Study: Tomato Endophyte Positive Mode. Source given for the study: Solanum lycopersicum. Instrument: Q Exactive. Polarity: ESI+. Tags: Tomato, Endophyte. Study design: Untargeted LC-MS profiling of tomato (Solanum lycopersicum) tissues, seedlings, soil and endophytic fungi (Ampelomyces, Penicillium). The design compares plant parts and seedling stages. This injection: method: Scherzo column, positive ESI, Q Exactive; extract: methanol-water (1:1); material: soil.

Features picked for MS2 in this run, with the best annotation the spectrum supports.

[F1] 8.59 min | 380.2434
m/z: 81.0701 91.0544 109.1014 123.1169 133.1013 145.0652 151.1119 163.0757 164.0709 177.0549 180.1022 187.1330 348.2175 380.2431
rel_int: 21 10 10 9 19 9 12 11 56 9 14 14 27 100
assignment: [C6H9+] [C7H7+] [C8H13+] [C9H15+] [C10H13+] [C10H9O+] [C10H15O+] [C10H11O2+] [C9H10NO2+] [C10H9O3+] [C10H14NO2+] [C10H19O3+] [C20H30NO4+ (CH4O lost)] [precursor]
What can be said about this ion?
C21H34NO5+; most likely C21H33NO5 as [M+H]+. No structure assigned. Estimated probability 0.95.

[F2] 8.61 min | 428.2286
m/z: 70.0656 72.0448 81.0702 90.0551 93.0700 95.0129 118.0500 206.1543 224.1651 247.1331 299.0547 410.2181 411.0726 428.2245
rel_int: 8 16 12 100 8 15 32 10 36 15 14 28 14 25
assignment: [C4H8N+] [C3H6NO+] [C6H9+] [C3H8NO2+] [C7H9+] [C5H3O2+] [C4H8NO3+] [C13H20NO+] [C13H22NO2+] [C15H19O3+] - [C21H32NO7+ (H2O lost)] - [precursor]
Which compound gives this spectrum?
Tentative composition C21H34NO8+. Estimated probability 0.76.

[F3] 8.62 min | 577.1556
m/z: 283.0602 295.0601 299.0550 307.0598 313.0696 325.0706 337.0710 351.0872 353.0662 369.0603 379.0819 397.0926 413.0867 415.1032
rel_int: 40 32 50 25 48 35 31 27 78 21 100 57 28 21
assignment: [C16H11O5+] [C17H11O5+] [C16H11O6+] [C18H11O5+] - [C18H13O6+] [C19H13O6+] [C20H15O6+] [C19H13O7+] [C19H13O8+] [C21H15O7+] [C21H17O8+] [C21H17O9+] [C21H19O9+]
Annotation?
Ion formula C27H29O14+; adduct and structure open. Class: Flavonoids. Estimated probability 1.00.

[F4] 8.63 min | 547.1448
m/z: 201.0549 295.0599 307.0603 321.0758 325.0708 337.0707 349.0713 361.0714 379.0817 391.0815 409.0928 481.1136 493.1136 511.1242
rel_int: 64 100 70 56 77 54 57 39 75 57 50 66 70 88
assignment: [C12H9O3+] [C17H11O5+] [C18H11O5+] [C19H13O5+] [C18H13O6+] [C19H13O6+] [C20H13O6+] - [C21H15O7+] - [C22H17O8+] [C25H21O10+ (CH6O3 lost)] [C26H21O10+ (3 H2O lost)] [C26H23O11+ (2 H2O lost)]
What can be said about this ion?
Ion formula C26H27O13+; adduct and structure open. Class: Flavonoids. Estimated probability 1.00.
Candidates for C26H28O14 [M+H-H2O]+, with the chance of each: Schaftoside, O=c1cc(-c2ccc(O)cc2)oc2c(C3OCC(O)C(O)C3O)c(O)c(C3OC(CO)C(O)C(O)C3O)c(O)c12, p=0.15 | Isoschaftoside, O=c1cc(-c2ccc(O)cc2)oc2c(C3OC(CO)C(O)C(O)C3O)c(O)c(C3OCC(O)C(O)C3O)c(O)c12, p=0.06 | Apigenin 6-C-glucoside 8-C-arabinoside, O=c1cc(-c2ccc(O)cc2)oc2c(C3OC(CO)C(O)C3O)c(O)c(C3OC(CO)C(O)C(O)C3O)c(O)c12, p=0.04 | not listed, p=0.75

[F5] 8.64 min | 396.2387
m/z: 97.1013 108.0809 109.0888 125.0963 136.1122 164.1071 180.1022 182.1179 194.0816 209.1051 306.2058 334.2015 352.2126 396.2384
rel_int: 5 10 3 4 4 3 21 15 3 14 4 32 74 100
assignment: [C7H13+] [C7H10N+] - [C8H13O+] [C9H14N+] - [C10H14NO2+] [C10H16NO2+] [C10H12NO3+] [C11H15NO3+•] [C18H28NO3+ (C3H6O3 lost)] [C19H28NO4+ (C2H6O2 lost)] [C19H30NO5+ (C2H4O lost)] [precursor]
What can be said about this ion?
Tentative composition C21H34NO6+. Estimated probability 0.63.

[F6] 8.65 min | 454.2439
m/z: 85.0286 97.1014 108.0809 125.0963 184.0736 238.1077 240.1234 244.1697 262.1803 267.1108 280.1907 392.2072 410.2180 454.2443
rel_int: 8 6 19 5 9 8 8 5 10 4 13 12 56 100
assignment: [C4H5O2+] [C7H13+] [C7H10N+] [C8H13O+] [C9H12O4+•] [C12H16NO4+] [C12H18NO4+] [C16H22NO+] [C16H24NO2+] - [C16H26NO3+] [C21H30NO6+ (C2H6O2 lost)] [C21H32NO7+ (C2H4O lost)] [precursor]
What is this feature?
Ion formula C23H36NO8+; adduct and structure open. Estimated probability 0.95.

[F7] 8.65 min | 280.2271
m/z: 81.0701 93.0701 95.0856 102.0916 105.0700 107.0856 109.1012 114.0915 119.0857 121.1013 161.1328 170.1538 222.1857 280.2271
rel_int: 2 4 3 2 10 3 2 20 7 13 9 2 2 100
assignment: [C6H9+] [C7H9+] [C7H11+] [C5H12NO+] [C8H9+] [C8H11+] [C8H13+] [C6H12NO+] [C9H11+] [C9H13+] [C12H17+] [C10H20NO+] [C14H24NO+ (C3H6O lost)] [precursor]
Best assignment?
Ion formula C17H30NO2+; adduct and structure open. Estimated probability 0.94.

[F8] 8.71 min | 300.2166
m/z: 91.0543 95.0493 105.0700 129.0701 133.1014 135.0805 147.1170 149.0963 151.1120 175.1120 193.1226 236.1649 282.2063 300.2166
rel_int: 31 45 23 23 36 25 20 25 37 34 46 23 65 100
assignment: [C7H7+] [C6H7O+] [C8H9+] [C10H9+] [C10H13+] [C9H11O+] [C11H15+] [C10H13O+] [C10H15O+] - - [C14H22NO2+ (C2H8O2 lost)] [C16H28NO3+ (H2O lost)] [precursor]
Best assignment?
Formula only (level 4): C16H29NO4, [M+H]+.

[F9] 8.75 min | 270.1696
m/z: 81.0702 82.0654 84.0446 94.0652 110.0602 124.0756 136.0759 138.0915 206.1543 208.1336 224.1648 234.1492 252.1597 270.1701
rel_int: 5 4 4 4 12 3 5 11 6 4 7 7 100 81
assignment: [C6H9+] - - [C6H8N+] [C6H8NO+] - [C8H10NO+] [C8H12NO+] [C13H20NO+ (CH2O2 + H2O lost)] - [C13H22NO2+ (CH2O2 lost)] [C14H20NO2+ (2 H2O lost)] [C14H22NO3+ (H2O lost)] [precursor]
Annotation?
Ion formula C14H24NO4+; adduct and structure open. Estimated probability 0.99.
Candidates for C14H23NO4 [M+H]+, with the chance of each: O=C(O)CCCCCCCC(=O)C=CC=NCCO, p=0.10 | not listed, p=0.90

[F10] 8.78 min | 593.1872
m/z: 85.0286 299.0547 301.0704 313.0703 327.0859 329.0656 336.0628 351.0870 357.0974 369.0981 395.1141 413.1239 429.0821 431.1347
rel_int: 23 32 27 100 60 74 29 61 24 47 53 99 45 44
assignment: [C4H5O2+] [C16H11O6+] [C16H13O6+] [C17H13O6+] [C18H15O6+] [C17H13O7+] [C19H12O6+•] [C20H15O6+] [C19H17O7+] [C20H17O7+] [C22H19O7+] [C22H21O8+] [C21H17O10+] [C22H23O9+]
Annotation?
Ion formula C28H33O14+; adduct and structure open. Class: Flavonoids. Estimated probability 1.00.

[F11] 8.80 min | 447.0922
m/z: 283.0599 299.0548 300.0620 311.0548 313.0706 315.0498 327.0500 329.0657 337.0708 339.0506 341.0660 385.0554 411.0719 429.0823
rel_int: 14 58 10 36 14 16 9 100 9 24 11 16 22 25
assignment: [C16H11O5+] [C16H11O6+] - [C17H11O6+] [C17H13O6+] [C16H11O7+] [C17H11O7+] [C17H13O7+] [C19H13O6+] [C18H11O7+] [C18H13O7+] [C19H13O9+ (C2H6O2 lost)] [C21H15O9+ (2 H2O lost)] [C21H17O10+ (H2O lost)]
Best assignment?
Ion formula C21H19O11+; adduct and structure open. Estimated probability 1.00.

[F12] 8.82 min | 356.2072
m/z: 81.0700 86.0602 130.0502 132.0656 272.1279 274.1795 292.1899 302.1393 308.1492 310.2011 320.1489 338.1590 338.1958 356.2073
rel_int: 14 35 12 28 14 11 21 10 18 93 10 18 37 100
assignment: [C6H9+] [C4H8NO+] [C5H8NO3+] [C5H10NO3+] [C16H18NO3+ (C2H12O3 lost)] [C17H24NO2+ (CH6O4 lost)] [C17H26NO3+ (CH2O2 + H2O lost)] - [C16H22NO5+ (C2H8O lost)] [C17H28NO4+ (CH2O2 lost)] - - [C18H28NO5+ (H2O lost)] [precursor]
What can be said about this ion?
C18H30NO6+; most likely C18H29NO6 as [M+H]+. No structure assigned. Estimated probability 0.81.

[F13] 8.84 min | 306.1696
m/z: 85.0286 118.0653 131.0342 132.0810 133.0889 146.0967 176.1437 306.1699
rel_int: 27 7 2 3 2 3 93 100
assignment: [C4H5O2+] [C8H8N+] - - - - [C12H18N+] [precursor]
Which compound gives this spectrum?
Ion formula C17H24NO4+; adduct and structure open. Estimated probability 0.99.

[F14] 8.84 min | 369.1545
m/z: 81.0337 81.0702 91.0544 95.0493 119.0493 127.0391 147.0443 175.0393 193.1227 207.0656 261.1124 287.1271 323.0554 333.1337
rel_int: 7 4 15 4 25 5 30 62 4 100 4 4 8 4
assignment: [C5H5O+] - [C7H7+] [C6H7O+] [C8H7O+] [C6H7O3+] [C9H7O2+] [C10H7O3+] [C12H17O2+] [C11H11O4+] [C15H17O4+] [C17H19O4+ (CH6O4 lost)] - [C18H21O6+ (2 H2O lost)]
Best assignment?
C18H25O8+; most likely C18H24O8 as [M+H]+. No structure assigned. Class: Cinnamic acids and derivatives. Estimated probability 0.85.

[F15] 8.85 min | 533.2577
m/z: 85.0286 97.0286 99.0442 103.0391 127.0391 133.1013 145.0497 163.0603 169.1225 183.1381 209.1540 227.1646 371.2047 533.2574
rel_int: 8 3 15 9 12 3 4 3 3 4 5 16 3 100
assignment: [C4H5O2+] [C5H5O2+] [C5H7O2+] [C4H7O3+] [C6H7O3+] [C10H13+] [C6H9O4+] [C6H11O5+] [C10H17O2+] [C11H19O2+] [C13H21O2+] [C13H23O3+] - [precursor]
What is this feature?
Ion formula C25H41O12+; adduct and structure open. Estimated probability 0.99.

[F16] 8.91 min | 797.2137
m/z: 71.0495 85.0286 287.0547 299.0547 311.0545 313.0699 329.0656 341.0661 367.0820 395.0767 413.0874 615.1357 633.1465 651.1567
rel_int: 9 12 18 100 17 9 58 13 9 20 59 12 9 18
assignment: [C4H7O+] [C4H5O2+] [C15H11O6+] [C16H11O6+] [C17H11O6+] [C17H13O6+] [C17H13O7+] [C18H13O7+] [C20H15O7+] [C21H15O8+] [C21H17O9+] [C29H27O15+] [C29H29O16+] [C29H31O17+]
What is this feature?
C35H41O21+; most likely C35H40O21 as [M+H]+. No structure assigned. Class: Flavonoids. Estimated probability 0.96.

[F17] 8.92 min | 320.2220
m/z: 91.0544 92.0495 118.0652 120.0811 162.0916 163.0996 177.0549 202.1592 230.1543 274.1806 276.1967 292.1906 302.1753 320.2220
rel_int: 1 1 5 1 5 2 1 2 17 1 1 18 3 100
assignment: [C7H7+] [C6H6N+] [C8H8N+] [C8H10N+] [C10H12NO+] [C10H13NO+•] [C10H9O3+] [C14H20N+] [C15H20NO+ (C4H10O2 lost)] [C17H24NO2+ (C2H6O lost)] - [C17H26NO3+ (C2H4 lost)] - [precursor]
Identity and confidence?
Ion formula C19H30NO3+; adduct and structure open. Estimated probability 1.00.

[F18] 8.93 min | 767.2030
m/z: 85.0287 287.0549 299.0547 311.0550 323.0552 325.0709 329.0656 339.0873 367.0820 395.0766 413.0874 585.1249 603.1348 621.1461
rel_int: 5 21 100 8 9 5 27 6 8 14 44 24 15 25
assignment: [C4H5O2+] [C15H11O6+] [C16H11O6+] [C17H11O6+] [C18H11O6+] [C18H13O6+] [C17H13O7+] [C19H15O6+] [C20H15O7+] [C21H15O8+] [C21H17O9+] [C28H25O14+] [C28H27O15+] [C28H29O16+]
Which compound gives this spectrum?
C34H39O20+; most likely C34H38O20 as [M+H]+. No structure assigned. Class: Flavonoids. Estimated probability 0.94.

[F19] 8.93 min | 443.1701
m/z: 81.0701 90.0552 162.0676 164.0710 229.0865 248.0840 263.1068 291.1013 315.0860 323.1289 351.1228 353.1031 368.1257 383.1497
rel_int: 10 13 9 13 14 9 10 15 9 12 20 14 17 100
assignment: [C6H9+] - - - [C14H13O3+] - [C18H15O2+] [C19H15O3+] [C17H15O6+] [C20H19O4+] [C21H19O5+ (C3H8O3 lost)] [C20H17O6+ (C4H10O2 lost)] [C21H20O6+•] [C22H23O6+ (C2H4O2 lost)]
What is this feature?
Ion formula C24H27O8+; adduct and structure open. Estimated probability 0.93.

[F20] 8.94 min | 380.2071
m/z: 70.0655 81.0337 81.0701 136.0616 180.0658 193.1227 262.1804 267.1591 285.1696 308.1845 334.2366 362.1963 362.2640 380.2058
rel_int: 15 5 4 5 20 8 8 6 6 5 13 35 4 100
assignment: [C4H8N+] [C5H5O+] [C6H9+] [C4H10NO4+] [C9H10NO3+] [C12H17O2+] [C16H24NO2+] [C15H23O4+] [C15H25O5+ (C5H5NO lost)] - - [C20H28NO5+ (H2O lost)] - [precursor]
Best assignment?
Ion formula C20H30NO6+; adduct and structure open. Estimated probability 0.99.

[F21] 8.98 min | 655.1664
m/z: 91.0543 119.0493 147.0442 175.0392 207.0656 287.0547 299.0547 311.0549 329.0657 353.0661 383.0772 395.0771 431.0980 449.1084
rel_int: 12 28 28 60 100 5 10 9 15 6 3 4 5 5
assignment: [C7H7+] [C8H7O+] [C9H7O2+] [C10H7O3+] [C11H11O4+] [C15H11O6+] [C16H11O6+] [C17H11O6+] [C17H13O7+] [C19H13O7+] - [C21H15O8+] [C21H19O10+] [C21H21O11+]
Best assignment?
C32H31O15+; most likely C32H30O15 as [M+H]+. No structure assigned. Class: Flavonoids. Estimated probability 0.97.
Candidates for C32H30O15 [M+H]+, with the chance of each: COc1cc(C=CC(=O)OC2C(c3c(O)cc4oc(-c5ccc(O)c(O)c5)cc(=O)c4c3O)OC(CO)C(O)C2O)cc(OC)c1O (in silico), p=0.16 | COc1cc(C=CC(=O)Oc2cc3oc(-c4ccc(O)c(O)c4)cc(=O)c3c(O)c2C2OC(CO)C(O)C(O)C2O)cc(OC)c1O (in silico), p=0.05 | not listed, p=0.79

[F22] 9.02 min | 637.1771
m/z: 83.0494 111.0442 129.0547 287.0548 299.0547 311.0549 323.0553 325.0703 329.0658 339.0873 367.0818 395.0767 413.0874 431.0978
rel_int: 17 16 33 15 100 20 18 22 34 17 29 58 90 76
assignment: [C5H7O+] [C6H7O2+] [C6H9O3+] [C15H11O6+] [C16H11O6+] [C17H11O6+] [C18H11O6+] [C18H13O6+] [C17H13O7+] [C19H15O6+] [C20H15O7+] [C21H15O8+] [C21H17O9+] [C21H19O10+]
Identity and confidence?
C29H33O16+; most likely C29H32O16 as [M+H]+. No structure assigned. Estimated probability 0.98.

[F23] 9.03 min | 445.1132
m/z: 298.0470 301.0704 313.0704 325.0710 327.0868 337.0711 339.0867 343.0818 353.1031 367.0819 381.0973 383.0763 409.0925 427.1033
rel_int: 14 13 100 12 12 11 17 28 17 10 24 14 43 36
assignment: [C16H10O6+•] [C16H13O6+] [C17H13O6+] [C18H13O6+] [C18H15O6+] [C19H13O6+] [C19H15O6+] [C18H15O7+] [C20H17O6+ (C2H4O4 lost)] [C20H15O7+ (C2H6O3 lost)] [C21H17O7+ (CH2O2 + H2O lost)] - [C22H17O8+ (2 H2O lost)] [C22H19O9+ (H2O lost)]
Which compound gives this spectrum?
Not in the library, but it fragments like Isoscoparin (COc1cc(-c2cc(=O)c3c(O)c(C4OC(CO)C(O)C(O)C4O)c(O)cc3o2)ccc1O) offset by -18.0106 = -H2O. Ion formula C22H21O10+. Treat the relationship as a lead only.

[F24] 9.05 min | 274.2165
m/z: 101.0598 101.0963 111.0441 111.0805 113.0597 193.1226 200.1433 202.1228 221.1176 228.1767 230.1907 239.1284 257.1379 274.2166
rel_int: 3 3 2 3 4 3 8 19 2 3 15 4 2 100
assignment: - [C6H13O+] - [C7H11O+] - - [C14H18N+ (C4H10O lost)] [C13H16NO+ (C5H12 lost)] - - [C16H24N+ (C2H4O lost)] - - [precursor]
Which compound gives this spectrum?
Ion formula C18H28NO+; adduct and structure open. Estimated probability 0.95.

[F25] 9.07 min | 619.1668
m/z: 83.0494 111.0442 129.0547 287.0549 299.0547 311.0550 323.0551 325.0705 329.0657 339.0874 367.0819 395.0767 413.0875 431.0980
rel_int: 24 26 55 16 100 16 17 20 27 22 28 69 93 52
assignment: [C5H7O+] [C6H7O2+] [C6H9O3+] [C15H11O6+] [C16H11O6+] [C17H11O6+] [C18H11O6+] [C18H13O6+] [C17H13O7+] [C19H15O6+] [C20H15O7+] [C21H15O8+] [C21H17O9+] [C21H19O10+]
What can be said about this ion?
C29H31O15+; most likely C29H30O15 as [M+H]+. No structure assigned. Class: Flavonoids. Estimated probability 0.96.
Candidates for C29H30O15 [M+H]+, with the chance of each: CC(=O)OC1C(O)C(C)OC(OC2C(=O)C(O)C(C)OC2c2c(O)cc3oc(-c4ccc(O)c(O)c4)cc(=O)c3c2O)C1O (in silico), p=0.12 | CC(=O)OC1C(C)OC(OC2C(=O)C(O)C(C)OC2c2c(O)cc3oc(-c4ccc(O)c(O)c4)cc(=O)c3c2O)C(O)C1O (in silico), p=0.03 | not listed, p=0.85

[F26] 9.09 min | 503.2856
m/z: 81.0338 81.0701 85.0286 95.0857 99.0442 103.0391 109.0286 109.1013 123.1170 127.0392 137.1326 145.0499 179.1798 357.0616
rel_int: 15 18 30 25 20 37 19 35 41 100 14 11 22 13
assignment: [C5H5O+] [C6H9+] [C4H5O2+] [C7H11+] [C5H7O2+] [C4H7O3+] [C6H5O2+] [C8H13+] [C9H15+] [C6H7O3+] [C10H17+] [C6H9O4+] [C13H23+] -
Identity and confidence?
Ion formula C25H43O10+; adduct and structure open. Class: Saccharolipids. Estimated probability 0.97.

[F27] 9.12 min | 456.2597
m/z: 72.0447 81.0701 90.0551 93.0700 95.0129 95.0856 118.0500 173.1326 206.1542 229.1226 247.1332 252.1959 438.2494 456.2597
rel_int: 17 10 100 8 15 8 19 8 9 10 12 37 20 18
assignment: [C3H6NO+] [C6H9+] [C3H8NO2+] [C7H9+] [C5H3O2+] [C7H11+] [C4H8NO3+] [C13H17+] [C13H20NO+] [C15H17O2+] [C15H19O3+] [C15H26NO2+] [C23H36NO7+ (H2O lost)] [precursor]
What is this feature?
Tentative composition C23H38NO8+. Estimated probability 0.77.

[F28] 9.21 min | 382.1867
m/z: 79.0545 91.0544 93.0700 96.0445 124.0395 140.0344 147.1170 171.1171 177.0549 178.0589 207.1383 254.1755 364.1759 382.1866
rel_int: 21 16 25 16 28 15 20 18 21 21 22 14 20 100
assignment: [C6H7+] [C7H7+] [C7H9+] [C5H6NO+] [C6H6NO2+] [C6H6NO3+] [C11H15+] [C13H15+] [C10H9O3+] - [C13H19O2+] [C14H24NO3+] [C19H26NO6+ (H2O lost)] [precursor]
What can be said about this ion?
Tentative composition C19H28NO7+. Estimated probability 0.81.

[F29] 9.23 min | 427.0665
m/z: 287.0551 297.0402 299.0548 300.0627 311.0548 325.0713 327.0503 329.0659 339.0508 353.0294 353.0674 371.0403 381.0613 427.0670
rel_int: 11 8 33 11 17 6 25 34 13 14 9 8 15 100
assignment: [C15H11O6+] [C16H9O6+] [C16H11O6+] [C16H12O6+•] [C17H11O6+] [C18H13O6+] [C17H11O7+] [C17H13O7+ (C4H2O3 lost)] [C18H11O7+ (C3H4O3 lost)] - [C19H13O7+ (C2H2O3 lost)] [C18H11O9+ (C3H4O lost)] [C20H13O8+ (CH2O2 lost)] [precursor]
Identity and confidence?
Ion formula C21H15O10+; adduct and structure open. Estimated probability 1.00.

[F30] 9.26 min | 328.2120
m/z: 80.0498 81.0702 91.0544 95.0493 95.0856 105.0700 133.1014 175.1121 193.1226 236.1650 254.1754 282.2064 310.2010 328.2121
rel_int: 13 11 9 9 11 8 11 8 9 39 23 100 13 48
assignment: [C5H6N+] [C6H9+] [C7H7+] [C6H7O+] [C7H11+] [C8H9+] [C10H13+] [C12H15O+] [C12H17O2+] [C14H22NO2+ (C3H8O3 lost)] [C14H24NO3+ (C3H6O2 lost)] [C16H28NO3+ (CH2O2 lost)] [C17H28NO4+ (H2O lost)] [precursor]
What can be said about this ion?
Ion formula C17H30NO5+; adduct and structure open. Estimated probability 0.99.
